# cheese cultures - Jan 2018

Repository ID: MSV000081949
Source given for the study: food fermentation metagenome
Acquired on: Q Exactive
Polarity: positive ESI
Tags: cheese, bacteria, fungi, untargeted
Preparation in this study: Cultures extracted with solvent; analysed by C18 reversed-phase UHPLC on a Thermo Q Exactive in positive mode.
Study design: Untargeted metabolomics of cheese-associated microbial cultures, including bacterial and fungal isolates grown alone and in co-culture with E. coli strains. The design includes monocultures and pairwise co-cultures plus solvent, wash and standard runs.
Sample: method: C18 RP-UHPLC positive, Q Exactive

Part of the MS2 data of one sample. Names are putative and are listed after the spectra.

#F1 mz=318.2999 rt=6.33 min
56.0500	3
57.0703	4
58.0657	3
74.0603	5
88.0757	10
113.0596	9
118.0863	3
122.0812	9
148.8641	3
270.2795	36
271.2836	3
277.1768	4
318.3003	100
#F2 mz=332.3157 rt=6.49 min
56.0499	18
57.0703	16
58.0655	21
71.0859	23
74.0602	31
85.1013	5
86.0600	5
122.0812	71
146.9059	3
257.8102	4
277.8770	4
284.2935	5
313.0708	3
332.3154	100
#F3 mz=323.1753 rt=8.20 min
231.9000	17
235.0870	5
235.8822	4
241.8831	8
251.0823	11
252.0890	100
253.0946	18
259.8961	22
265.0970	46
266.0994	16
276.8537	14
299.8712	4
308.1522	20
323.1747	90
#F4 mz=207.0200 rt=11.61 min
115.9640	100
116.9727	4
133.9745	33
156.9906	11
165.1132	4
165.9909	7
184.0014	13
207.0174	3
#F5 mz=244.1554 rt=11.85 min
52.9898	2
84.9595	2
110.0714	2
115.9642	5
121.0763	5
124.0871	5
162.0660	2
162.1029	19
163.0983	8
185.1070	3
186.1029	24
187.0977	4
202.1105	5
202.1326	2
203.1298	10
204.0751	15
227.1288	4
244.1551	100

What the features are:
F1 (318.2999): Fragments: 270.2795 C17H36NO+, 122.0812 C4H12NO3+, 113.0596 C6H9O2+, 88.0757 C4H10NO+. Ion formula C18H40NO3+; adduct and structure open.
Possible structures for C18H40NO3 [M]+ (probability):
  15% CCCCCCCCCCCCCC[N+](O)(CCO)CCO (in silico)
  5% CCCCCCCCCCCCCC[N+](CO)(CO)CCO (in silico)
  80% none of these
F2 (332.3157): Peaks explained: 122.0812 C4H12NO3+, 74.0602 C3H8NO+, 71.0859 C5H11+. Ion formula C19H42NO3+; adduct and structure open.
Possible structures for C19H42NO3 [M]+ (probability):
  15% CCCCCCCCCCCCCCC[N+](O)(CCO)CCO (in silico)
  85% none of these
F3 (323.1753): Ion C20H23N2O2+, likely [M+H]+ of C20H22N2O2; structure open.
F4 (207.0200): No confident match or formula.
F5 (244.1554): Ion formula C13H18N5+; adduct and structure open. This ion alone may not settle the call.
